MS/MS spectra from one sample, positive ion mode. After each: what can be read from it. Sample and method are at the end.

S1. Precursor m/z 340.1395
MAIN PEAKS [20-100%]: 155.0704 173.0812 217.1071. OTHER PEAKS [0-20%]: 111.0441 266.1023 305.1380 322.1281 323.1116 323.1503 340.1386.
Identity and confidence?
The ion is C16H22NO7+. (p = 0.99). Retention time: 4.2 min.
Peaks:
340.1386: precursor
322.1281: C16H20NO6+
266.1023: C13H16NO5+
217.1071: C10H17O5+
173.0812: C8H13O4+
155.0704: C8H11O3+
111.0441: C6H7O2+

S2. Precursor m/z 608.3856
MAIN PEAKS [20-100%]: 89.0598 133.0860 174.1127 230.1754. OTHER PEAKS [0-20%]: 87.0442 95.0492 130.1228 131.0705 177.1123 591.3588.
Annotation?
The ion is C26H58NO14+. Likely class: Organooxygen compounds. (p = 0.99). Retention time: 4.7 min.
Peaks:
591.3588: C26H55O14+
230.1754: C12H24NO3+
177.1123: C8H17O4+
174.1127: C8H16NO3+
133.0860: C6H13O3+
131.0705: C6H11O3+
89.0598: C4H9O2+
87.0442: C4H7O2+

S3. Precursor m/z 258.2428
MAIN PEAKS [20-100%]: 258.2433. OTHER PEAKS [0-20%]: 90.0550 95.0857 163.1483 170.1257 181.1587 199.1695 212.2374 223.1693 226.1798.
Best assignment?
C15H32NO2+; most likely C15H31NO2 as [M+H]+. No structure assigned. (p = 0.98). Retention time: 9.0 min.
Peaks:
258.2433: precursor
212.2374: C14H30N+
199.1695: C12H23O2+
181.1587: C12H21O+
163.1483: C12H19+
95.0857: C7H11+
90.0550: C3H8NO2+

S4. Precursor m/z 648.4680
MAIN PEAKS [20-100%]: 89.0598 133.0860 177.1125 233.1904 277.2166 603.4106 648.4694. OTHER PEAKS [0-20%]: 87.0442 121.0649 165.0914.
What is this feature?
C34H66NO10+; most likely C34H62O10 as [M+NH4]+. No structure assigned. Likely class: Benzene and substituted derivatives. (p = 0.93). Retention time: 10.5 min.
Peaks:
648.4694: precursor
603.4106: C32H59O10+
277.2166: C18H29O2+
233.1904: C16H25O+
165.0914: C10H13O2+
121.0649: C8H9O+
87.0442: C4H7O2+
Chance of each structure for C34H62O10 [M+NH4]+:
CCOCCOCCOCCOCCOCCOCCOCCOCCOCCOc1ccc(C(C)(C)CC(C)(C)C)cc1 (in silico) (19%)
not listed (81%)

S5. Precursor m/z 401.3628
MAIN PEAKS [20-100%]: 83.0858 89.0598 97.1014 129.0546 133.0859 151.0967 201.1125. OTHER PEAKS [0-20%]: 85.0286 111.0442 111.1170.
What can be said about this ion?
C24H49O4+; most likely C24H48O4 as [M+H]+. No structure assigned. Likely class: Organooxygen compounds. (p = 0.92). Retention time: 12.1 min.
Peaks:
151.0967: C6H15O4+
129.0546: C6H9O3+
111.1170: C8H15+
111.0442: C6H7O2+
97.1014: C7H13+
85.0286: C4H5O2+
83.0858: C6H11+
Chance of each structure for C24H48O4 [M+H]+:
2-[2-[2-[(Z)-octadec-9-enoxy]ethoxy]ethoxy]ethanol, CCCCCCCCC=CCCCCCCCCOCCOCCOCCO (47%)
not listed (53%)

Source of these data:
Source given for the study: environmental samples
Acquired on: Q Exactive
Study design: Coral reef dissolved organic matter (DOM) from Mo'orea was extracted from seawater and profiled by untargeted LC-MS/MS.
Material: seawater DOM (PPL extract)
Method: Q Exactive LC-MS/MS, PPL extract
Setting: coral reef, Mo'orea
Project: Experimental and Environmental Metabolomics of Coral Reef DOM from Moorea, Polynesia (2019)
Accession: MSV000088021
